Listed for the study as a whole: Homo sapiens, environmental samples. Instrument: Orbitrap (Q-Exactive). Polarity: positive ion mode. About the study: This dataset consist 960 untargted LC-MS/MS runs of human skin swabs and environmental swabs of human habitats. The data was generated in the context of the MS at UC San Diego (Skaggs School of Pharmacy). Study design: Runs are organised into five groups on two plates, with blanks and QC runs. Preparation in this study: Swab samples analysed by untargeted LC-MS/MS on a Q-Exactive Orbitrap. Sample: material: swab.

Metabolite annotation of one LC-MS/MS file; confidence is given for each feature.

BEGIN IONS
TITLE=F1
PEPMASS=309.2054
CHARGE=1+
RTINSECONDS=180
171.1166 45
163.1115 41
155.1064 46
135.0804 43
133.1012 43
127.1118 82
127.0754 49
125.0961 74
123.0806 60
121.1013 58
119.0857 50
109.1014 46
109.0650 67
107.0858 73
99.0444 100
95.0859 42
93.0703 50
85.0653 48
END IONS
Composition C18H29O4+; not identified further.
Peak assignments: 163.1115: C11H15O+ | 155.1064: C9H15O2+ | 127.1118: C8H15O+ | 127.0754: C7H11O2+ | 119.0857: C9H11+ | 109.1014: C8H13+ | 109.0650: C7H9O+ | 107.0858: C8H11+ | 99.0444: C5H7O2+ | 95.0859: C7H11+ | 93.0703: C7H9+ | 85.0653: C5H9O+

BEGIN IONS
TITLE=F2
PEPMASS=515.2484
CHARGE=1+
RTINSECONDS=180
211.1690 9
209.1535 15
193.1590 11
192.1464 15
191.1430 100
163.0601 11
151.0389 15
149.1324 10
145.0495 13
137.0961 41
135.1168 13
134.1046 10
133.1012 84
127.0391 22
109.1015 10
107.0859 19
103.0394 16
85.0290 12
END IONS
Level 3: related to the [M+H]+ ion of a known compound, CC1=C(C=CC(C)OC2OC(CO)C(O)C(O)C2OC2OCC(O)(CO)C2O)C(C)(C)CC(=O)C1, with +C (+12.0000 Da). Ion C25H39O11+, neutral C25H38O11. The link is tentative.
Peak assignments: 209.1535: C13H21O2+ | 191.1430: C13H19O+ | 149.1324: C11H17+ | 145.0495: C6H9O4+ | 137.0961: C9H13O+ | 135.1168: C10H15+ | 109.1015: C8H13+ | 107.0859: C8H11+ | 85.0290: C4H5O2+

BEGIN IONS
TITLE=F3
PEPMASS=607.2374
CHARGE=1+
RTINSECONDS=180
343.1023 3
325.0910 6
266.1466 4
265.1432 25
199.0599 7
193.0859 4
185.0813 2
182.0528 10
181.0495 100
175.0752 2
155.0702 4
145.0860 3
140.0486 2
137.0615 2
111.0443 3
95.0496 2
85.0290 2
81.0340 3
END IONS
Composition C30H39O13+; not identified further.
Peak assignments: 325.0910: C15H17O8+ | 265.1432: C15H21O4+ | 199.0599: C9H11O5+ | 193.0859: C11H13O3+ | 181.0495: C9H9O4+ | 155.0702: C8H11O3+

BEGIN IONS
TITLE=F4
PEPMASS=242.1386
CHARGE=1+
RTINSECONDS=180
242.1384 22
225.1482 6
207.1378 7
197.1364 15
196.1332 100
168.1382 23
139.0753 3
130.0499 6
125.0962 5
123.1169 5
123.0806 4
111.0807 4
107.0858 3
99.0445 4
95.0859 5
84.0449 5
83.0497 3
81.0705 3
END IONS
C12H20NO4+; most likely C12H19NO4 as [M+H]+. No structure assigned.
Peak assignments: 242.1384: precursor | 196.1332: C11H18NO2+ (CH2O2 lost) | 168.1382: C10H18NO+ (C2H2O3 lost) | 130.0499: C5H8NO3+ | 123.1169: C9H15+ | 111.0807: C7H11O+ | 95.0859: C7H11+ | 84.0449: C4H6NO+
Ranked candidates for C12H19NO4 [M+H]+: CCC(C)(C)C(=O)C(=O)N1CCCC1C(=O)O, p=0.07 | CCCCCCC(=O)N1C(=O)CCC1C(=O)O (in silico), p=0.04 | something else, p=0.89

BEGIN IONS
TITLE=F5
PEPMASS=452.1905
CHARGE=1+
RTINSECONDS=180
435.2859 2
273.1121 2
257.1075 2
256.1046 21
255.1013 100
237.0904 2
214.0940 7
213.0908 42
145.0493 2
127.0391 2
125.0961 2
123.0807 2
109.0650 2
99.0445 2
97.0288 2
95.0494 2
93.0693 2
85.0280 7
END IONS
Level 4: C22H26O9 | [M+NH4]+.
Peak assignments: 255.1013: C16H15O3+ | 213.0908: C14H13O2+ | 85.0280: C4H5O2+

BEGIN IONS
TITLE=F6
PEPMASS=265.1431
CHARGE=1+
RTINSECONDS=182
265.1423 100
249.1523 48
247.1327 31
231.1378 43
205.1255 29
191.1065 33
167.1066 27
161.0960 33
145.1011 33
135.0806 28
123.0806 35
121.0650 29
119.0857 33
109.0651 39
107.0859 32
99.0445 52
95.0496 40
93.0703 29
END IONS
Composition C15H21O4+; not identified further.
Peak assignments: 265.1423: precursor | 247.1327: C15H19O3+ (H2O lost) | 191.1065: C12H15O2+ (C3H6O2 lost) | 167.1066: C10H15O2+ (C5H6O2 lost) | 161.0960: C11H13O+ | 145.1011: C11H13+ | 121.0650: C8H9O+ | 119.0857: C9H11+ | 109.0651: C7H9O+ | 107.0859: C8H11+ | 99.0445: C5H7O2+ | 95.0496: C6H7O+ | 93.0703: C7H9+

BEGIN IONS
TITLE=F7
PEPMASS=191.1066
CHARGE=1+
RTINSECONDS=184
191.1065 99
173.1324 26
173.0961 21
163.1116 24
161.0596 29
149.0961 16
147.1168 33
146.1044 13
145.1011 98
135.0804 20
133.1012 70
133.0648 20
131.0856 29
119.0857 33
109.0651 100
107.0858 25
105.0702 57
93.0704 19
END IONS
Composition C12H15O2+; not identified further.
Peak assignments: 191.1065: precursor | 173.0961: C12H13O+ (H2O lost) | 163.1116: C11H15O+ (CO lost) | 161.0596: C10H9O2+ (C2H6 lost) | 147.1168: C11H15+ (CO2 lost) | 145.1011: C11H13+ (CH2O2 lost) | 133.0648: C9H9O+ (C3H6O lost) | 131.0856: C10H11+ (C2H4O2 lost) | 119.0857: C9H11+ (C3H4O2 lost) | 109.0651: C7H9O+ (C5H6O lost) | 107.0858: C8H11+ (C4H4O2 lost) | 105.0702: C8H9+ (C4H6O2 lost) | 93.0704: C7H9+ (C5H6O2 lost)

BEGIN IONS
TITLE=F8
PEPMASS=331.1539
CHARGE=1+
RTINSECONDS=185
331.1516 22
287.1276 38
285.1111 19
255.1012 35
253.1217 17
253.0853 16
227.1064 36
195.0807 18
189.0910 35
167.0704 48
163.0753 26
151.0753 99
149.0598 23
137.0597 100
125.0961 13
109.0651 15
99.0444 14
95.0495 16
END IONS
Composition C19H23O5+; not identified further.
Peak assignments: 331.1516: precursor | 287.1276: C17H19O4+ (C2H4O lost) | 285.1111: C17H17O4+ (C2H6O lost) | 255.1012: C16H15O3+ (C3H8O2 lost) | 253.1217: C17H17O2+ (C2H6O3 lost) | 253.0853: C16H13O3+ (C3H10O2 lost) | 227.1064: C15H15O2+ | 195.0807: C14H11O+ | 189.0910: C12H13O2+ | 167.0704: C9H11O3+ | 163.0753: C10H11O2+ | 151.0753: C9H11O2+ | 149.0598: C9H9O2+ | 137.0597: C8H9O2+ | 109.0651: C7H9O+ | 99.0444: C5H7O2+ | 95.0495: C6H7O+

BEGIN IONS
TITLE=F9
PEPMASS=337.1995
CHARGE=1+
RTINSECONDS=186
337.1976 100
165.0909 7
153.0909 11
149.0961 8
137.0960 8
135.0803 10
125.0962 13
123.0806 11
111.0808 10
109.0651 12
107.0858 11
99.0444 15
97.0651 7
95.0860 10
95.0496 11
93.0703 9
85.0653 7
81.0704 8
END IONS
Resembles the [M+H-H2O]+ spectrum of FA 18:3;O2 (m/z 293.2111); the precursor differs by +CO2. Ion formula C19H29O5+. The formula is firmer than the structure.
Peak assignments: 337.1976: precursor | 165.0909: C10H13O2+ | 153.0909: C9H13O2+ | 137.0960: C9H13O+ | 111.0808: C7H11O+ | 109.0651: C7H9O+ | 107.0858: C8H11+ | 99.0444: C5H7O2+ | 97.0651: C6H9O+ | 95.0860: C7H11+ | 95.0496: C6H7O+ | 93.0703: C7H9+ | 85.0653: C5H9O+ | 81.0704: C6H9+

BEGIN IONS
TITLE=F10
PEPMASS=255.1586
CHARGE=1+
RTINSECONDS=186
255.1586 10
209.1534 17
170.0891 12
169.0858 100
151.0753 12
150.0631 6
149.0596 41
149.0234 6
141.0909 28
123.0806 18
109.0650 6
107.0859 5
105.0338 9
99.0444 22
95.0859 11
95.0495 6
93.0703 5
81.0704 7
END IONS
Composition C14H23O4+; not identified further.
Peak assignments: 255.1586: precursor | 209.1534: C13H21O2+ (CH2O2 lost) | 169.0858: C9H13O3+ (C5H10O lost) | 151.0753: C9H11O2+ | 141.0909: C8H13O2+ | 109.0650: C7H9O+ | 107.0859: C8H11+ | 105.0338: C7H5O+ | 99.0444: C5H7O2+ | 95.0859: C7H11+ | 95.0495: C6H7O+ | 93.0703: C7H9+ | 81.0704: C6H9+

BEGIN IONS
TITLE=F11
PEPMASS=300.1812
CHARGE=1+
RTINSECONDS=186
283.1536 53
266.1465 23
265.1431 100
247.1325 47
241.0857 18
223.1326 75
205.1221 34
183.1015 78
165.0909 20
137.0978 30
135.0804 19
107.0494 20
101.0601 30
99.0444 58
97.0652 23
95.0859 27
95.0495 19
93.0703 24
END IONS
C15H26NO5+; most likely C15H22O5 as [M+NH4]+. No structure assigned.
Peak assignments: 283.1536: C15H23O5+ (NH3 lost) | 265.1431: C15H21O4+ (H2O + NH3 lost) | 247.1325: C15H19O3+ (2 H2O + NH3 lost) | 223.1326: C13H19O3+ (C2H7NO2 lost) | 205.1221: C13H17O2+ (C2H9NO3 lost) | 183.1015: C10H15O3+ | 165.0909: C10H13O2+ | 107.0494: C7H7O+ | 101.0601: C5H9O2+ | 99.0444: C5H7O2+ | 97.0652: C6H9O+ | 95.0859: C7H11+ | 95.0495: C6H7O+ | 93.0703: C7H9+

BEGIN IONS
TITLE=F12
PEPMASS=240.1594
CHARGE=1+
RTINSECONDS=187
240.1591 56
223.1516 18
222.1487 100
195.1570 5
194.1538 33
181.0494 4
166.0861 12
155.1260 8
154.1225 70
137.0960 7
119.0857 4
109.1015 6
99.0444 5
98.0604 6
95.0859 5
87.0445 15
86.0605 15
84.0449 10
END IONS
Composition C13H22NO3+; not identified further.
Peak assignments: 240.1591: precursor | 222.1487: C13H20NO2+ (H2O lost) | 194.1538: C12H20NO+ (CH2O2 lost) | 166.0861: C9H12NO2+ (C4H10O lost) | 154.1225: C9H16NO+ (C4H6O2 lost) | 137.0960: C9H13O+ | 119.0857: C9H11+ | 109.1015: C8H13+ | 99.0444: C5H7O2+ | 98.0604: C5H8NO+ | 95.0859: C7H11+ | 87.0445: C4H7O2+ | 86.0605: C4H8NO+ | 84.0449: C4H6NO+

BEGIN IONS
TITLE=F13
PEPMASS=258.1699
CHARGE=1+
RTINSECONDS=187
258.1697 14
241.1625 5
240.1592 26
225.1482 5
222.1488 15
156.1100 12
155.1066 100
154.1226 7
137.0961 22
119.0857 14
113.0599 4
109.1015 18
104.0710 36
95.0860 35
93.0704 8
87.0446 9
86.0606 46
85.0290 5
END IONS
C13H24NO4+; most likely C13H23NO4 as [M+H]+. No structure assigned.
Peak assignments: 258.1697: precursor | 240.1592: C13H22NO3+ (H2O lost) | 222.1488: C13H20NO2+ (2 H2O lost) | 155.1066: C9H15O2+ | 154.1226: C9H16NO+ | 137.0961: C9H13O+ | 119.0857: C9H11+ | 113.0599: C6H9O2+ | 109.1015: C8H13+ | 104.0710: C4H10NO2+ | 95.0860: C7H11+ | 93.0704: C7H9+ | 87.0446: C4H7O2+ | 86.0606: C4H8NO+ | 85.0290: C4H5O2+

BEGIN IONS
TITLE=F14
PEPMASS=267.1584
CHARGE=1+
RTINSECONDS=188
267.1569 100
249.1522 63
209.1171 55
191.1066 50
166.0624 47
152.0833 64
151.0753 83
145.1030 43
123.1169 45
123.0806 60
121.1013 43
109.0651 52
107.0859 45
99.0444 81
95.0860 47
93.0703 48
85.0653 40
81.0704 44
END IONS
Unknown.

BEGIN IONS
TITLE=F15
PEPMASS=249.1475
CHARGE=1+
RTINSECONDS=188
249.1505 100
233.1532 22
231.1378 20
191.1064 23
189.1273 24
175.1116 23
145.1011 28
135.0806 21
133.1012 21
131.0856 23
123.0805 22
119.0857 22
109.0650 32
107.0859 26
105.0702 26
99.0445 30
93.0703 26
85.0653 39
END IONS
Unassigned.

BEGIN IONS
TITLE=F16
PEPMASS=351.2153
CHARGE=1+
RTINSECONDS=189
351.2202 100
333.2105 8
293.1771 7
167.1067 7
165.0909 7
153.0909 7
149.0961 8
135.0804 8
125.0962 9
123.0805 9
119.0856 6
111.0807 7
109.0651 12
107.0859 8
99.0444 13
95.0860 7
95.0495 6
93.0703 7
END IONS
Unknown.

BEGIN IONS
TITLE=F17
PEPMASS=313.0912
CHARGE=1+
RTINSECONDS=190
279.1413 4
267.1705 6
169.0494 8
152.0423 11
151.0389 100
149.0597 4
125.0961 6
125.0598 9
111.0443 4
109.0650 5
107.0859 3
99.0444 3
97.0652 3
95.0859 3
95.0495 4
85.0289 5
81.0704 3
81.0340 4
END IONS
Composition C14H17O8+; not identified further.
Peak assignments: 169.0494: C8H9O4+ | 151.0389: C8H7O3+ | 149.0597: C9H9O2+ | 125.0598: C7H9O2+ | 111.0443: C6H7O2+ | 109.0650: C7H9O+ | 85.0289: C4H5O2+ | 81.0340: C5H5O+

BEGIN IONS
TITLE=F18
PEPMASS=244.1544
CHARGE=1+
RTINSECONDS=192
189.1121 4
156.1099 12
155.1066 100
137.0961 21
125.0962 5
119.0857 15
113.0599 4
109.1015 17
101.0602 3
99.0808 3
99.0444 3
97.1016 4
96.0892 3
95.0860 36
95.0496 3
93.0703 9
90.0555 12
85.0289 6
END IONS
Composition C12H22NO4+; not identified further.
Peak assignments: 155.1066: C9H15O2+ (C3H7NO2 lost) | 137.0961: C9H13O+ | 119.0857: C9H11+ | 109.1015: C8H13+ | 95.0860: C7H11+ | 93.0703: C7H9+ | 90.0555: C3H8NO2+ | 85.0289: C4H5O2+

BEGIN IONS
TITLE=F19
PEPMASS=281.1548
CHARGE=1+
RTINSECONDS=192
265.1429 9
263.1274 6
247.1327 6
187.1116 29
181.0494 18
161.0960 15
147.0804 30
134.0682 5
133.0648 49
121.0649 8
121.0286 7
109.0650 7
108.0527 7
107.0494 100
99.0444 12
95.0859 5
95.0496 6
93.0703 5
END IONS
Composition C19H21O2+; not identified further.
Peak assignments: 187.1116: C13H15O+ (C6H6O lost) | 161.0960: C11H13O+ | 147.0804: C10H11O+ | 133.0648: C9H9O+ | 121.0649: C8H9O+ | 121.0286: C7H5O2+ | 109.0650: C7H9O+ | 107.0494: C7H7O+ | 99.0444: C5H7O2+ | 95.0859: C7H11+ | 95.0496: C6H7O+ | 93.0703: C7H9+

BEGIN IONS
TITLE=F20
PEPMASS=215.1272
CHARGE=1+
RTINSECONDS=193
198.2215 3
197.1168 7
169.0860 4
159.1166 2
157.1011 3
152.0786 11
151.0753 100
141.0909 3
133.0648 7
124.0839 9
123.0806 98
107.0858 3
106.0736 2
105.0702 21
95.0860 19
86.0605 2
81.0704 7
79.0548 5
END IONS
Composition C11H19O4+; not identified further.
Peak assignments: 197.1168: C11H17O3+ (H2O lost) | 169.0860: C9H13O3+ (C2H6O lost) | 151.0753: C9H11O2+ (C2H8O2 lost) | 133.0648: C9H9O+ (C2H10O3 lost) | 105.0702: C8H9+ | 95.0860: C7H11+ | 81.0704: C6H9+ | 79.0548: C6H7+

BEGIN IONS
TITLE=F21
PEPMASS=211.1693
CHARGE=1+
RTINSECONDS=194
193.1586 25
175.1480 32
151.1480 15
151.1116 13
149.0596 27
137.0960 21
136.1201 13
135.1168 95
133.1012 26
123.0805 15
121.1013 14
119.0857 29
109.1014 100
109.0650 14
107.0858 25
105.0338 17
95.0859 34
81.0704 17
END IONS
Composition C13H23O2+; not identified further.
Peak assignments: 193.1586: C13H21O+ (H2O lost) | 175.1480: C13H19+ (2 H2O lost) | 151.1480: C11H19+ (C2H4O2 lost) | 151.1116: C10H15O+ (C3H8O lost) | 137.0960: C9H13O+ (C4H10O lost) | 135.1168: C10H15+ (C3H8O2 lost) | 109.1014: C8H13+ | 109.0650: C7H9O+ | 107.0858: C8H11+ | 95.0859: C7H11+ | 81.0704: C6H9+

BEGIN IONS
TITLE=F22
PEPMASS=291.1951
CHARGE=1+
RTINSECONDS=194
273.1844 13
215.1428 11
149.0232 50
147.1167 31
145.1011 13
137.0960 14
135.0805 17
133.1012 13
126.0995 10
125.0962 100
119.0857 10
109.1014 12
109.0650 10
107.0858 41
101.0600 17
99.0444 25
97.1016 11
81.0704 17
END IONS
Composition C18H27O3+; not identified further.
Peak assignments: 273.1844: C18H25O2+ (H2O lost) | 215.1428: C15H19O+ (C3H8O2 lost) | 149.0232: C8H5O3+ | 147.1167: C11H15+ | 145.1011: C11H13+ | 137.0960: C9H13O+ | 119.0857: C9H11+ | 109.1014: C8H13+ | 109.0650: C7H9O+ | 107.0858: C8H11+ | 101.0600: C5H9O2+ | 99.0444: C5H7O2+ | 97.1016: C7H13+ | 81.0704: C6H9+

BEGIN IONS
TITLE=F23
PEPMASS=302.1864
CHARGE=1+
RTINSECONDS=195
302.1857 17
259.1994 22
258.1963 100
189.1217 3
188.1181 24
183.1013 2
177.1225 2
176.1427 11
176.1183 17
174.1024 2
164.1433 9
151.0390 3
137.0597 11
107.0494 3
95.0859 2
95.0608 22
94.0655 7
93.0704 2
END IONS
Ion C17H24N3O2+; neutral C17H23N3O2, RDBE 8; structure open.
Peak assignments: 302.1857: precursor | 258.1963: C16H24N3+ (CO2 lost) | 188.1181: C11H14N3+ | 176.1427: C12H18N+ | 176.1183: C10H14N3+ | 164.1433: C11H18N+ | 137.0597: C8H9O2+ | 95.0608: C5H7N2+ | 94.0655: C6H8N+

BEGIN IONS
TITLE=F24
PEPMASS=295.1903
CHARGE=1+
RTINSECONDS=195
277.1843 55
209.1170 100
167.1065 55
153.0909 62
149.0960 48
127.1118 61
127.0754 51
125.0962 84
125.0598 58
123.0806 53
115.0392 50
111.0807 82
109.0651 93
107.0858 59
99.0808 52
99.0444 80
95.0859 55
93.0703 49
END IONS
C17H27O4+; most likely C17H26O4 as [M+H]+. No structure assigned.
Peak assignments: 209.1170: C12H17O3+ (C5H10O lost) | 167.1065: C10H15O2+ | 153.0909: C9H13O2+ | 127.1118: C8H15O+ | 127.0754: C7H11O2+ | 125.0598: C7H9O2+ | 115.0392: C5H7O3+ | 111.0807: C7H11O+ | 109.0651: C7H9O+ | 107.0858: C8H11+ | 99.0808: C6H11O+ | 99.0444: C5H7O2+ | 95.0859: C7H11+ | 93.0703: C7H9+

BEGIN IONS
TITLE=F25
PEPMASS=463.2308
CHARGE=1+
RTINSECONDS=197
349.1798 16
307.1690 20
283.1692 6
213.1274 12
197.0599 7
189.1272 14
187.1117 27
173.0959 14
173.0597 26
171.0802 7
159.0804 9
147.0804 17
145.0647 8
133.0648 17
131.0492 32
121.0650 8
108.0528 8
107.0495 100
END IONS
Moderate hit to 2-[1,7-bis(4-hydroxyphenyl)heptan-3-yloxy]-6-(hydroxymethyl)oxane-3,4,5-triol, C(CCc1ccc(O)cc1)CC(CCc1ccc(O)cc1)OC1OC(CO)C(O)C(O)C1O; C25H34O8 as [M+H]+. The formula is firmer than the structure.
Peak assignments: 349.1798: C23H25O3+ | 283.1692: C19H23O2+ | 213.1274: C15H17O+ | 197.0599: C13H9O2+ | 189.1272: C13H17O+ | 187.1117: C13H15O+ | 173.0959: C12H13O+ | 173.0597: C11H9O2+ | 171.0802: C12H11O+ | 159.0804: C11H11O+ | 147.0804: C10H11O+ | 145.0647: C10H9O+ | 133.0648: C9H9O+ | 131.0492: C9H7O+ | 121.0650: C8H9O+ | 107.0495: C7H7O+

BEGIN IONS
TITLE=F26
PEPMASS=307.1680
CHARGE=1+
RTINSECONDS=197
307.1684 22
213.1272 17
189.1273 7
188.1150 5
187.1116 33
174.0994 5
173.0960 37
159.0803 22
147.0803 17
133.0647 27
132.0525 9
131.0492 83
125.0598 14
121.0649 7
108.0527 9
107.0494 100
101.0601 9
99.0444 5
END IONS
Composition C21H23O2+; not identified further.
Peak assignments: 307.1684: precursor | 213.1272: C15H17O+ (C6H6O lost) | 189.1273: C13H17O+ | 187.1116: C13H15O+ | 173.0960: C12H13O+ | 159.0803: C11H11O+ | 147.0803: C10H11O+ | 133.0647: C9H9O+ | 131.0492: C9H7O+ | 125.0598: C7H9O2+ | 121.0649: C8H9O+ | 107.0494: C7H7O+ | 101.0601: C5H9O2+ | 99.0444: C5H7O2+

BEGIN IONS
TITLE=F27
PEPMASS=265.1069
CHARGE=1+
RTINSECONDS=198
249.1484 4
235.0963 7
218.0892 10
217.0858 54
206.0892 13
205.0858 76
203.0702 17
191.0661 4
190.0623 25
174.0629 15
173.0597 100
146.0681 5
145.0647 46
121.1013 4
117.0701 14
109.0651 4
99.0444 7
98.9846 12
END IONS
Composition C14H17O5+; not identified further.
Peak assignments: 235.0963: C13H15O4+ (CH2O lost) | 217.0858: C13H13O3+ (CH4O2 lost) | 205.0858: C12H13O3+ (C2H4O2 lost) | 203.0702: C12H11O3+ (C2H6O2 lost) | 190.0623: C11H10O3+• | 173.0597: C11H9O2+ (C3H8O3 lost) | 145.0647: C10H9O+ | 117.0701: C9H9+ | 99.0444: C5H7O2+

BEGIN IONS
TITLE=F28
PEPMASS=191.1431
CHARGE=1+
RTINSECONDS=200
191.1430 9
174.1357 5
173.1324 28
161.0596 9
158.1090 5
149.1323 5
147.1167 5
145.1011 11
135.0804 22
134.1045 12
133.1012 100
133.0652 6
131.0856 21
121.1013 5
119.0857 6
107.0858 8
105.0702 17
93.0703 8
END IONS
Composition C13H19O+; not identified further.
Peak assignments: 191.1430: precursor | 173.1324: C13H17+ (H2O lost) | 149.1323: C11H17+ (C2H2O lost) | 147.1167: C11H15+ (C2H4O lost) | 145.1011: C11H13+ (C2H6O lost) | 133.0652: C9H9O+ (C4H10 lost) | 131.0856: C10H11+ (C3H8O lost) | 119.0857: C9H11+ (C4H8O lost) | 107.0858: C8H11+ (C5H8O lost) | 105.0702: C8H9+ (C5H10O lost) | 93.0703: C7H9+ (C6H10O lost)

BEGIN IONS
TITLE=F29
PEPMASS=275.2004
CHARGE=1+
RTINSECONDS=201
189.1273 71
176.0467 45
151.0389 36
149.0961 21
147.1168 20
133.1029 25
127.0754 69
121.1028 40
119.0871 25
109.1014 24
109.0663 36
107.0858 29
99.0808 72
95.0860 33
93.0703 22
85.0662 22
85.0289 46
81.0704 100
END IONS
Composition C18H27O2+; not identified further.
Peak assignments: 189.1273: C13H17O+ (C5H10O lost) | 147.1168: C11H15+ | 127.0754: C7H11O2+ | 109.1014: C8H13+ | 107.0858: C8H11+ | 99.0808: C6H11O+ | 95.0860: C7H11+ | 93.0703: C7H9+ | 85.0289: C4H5O2+ | 81.0704: C6H9+
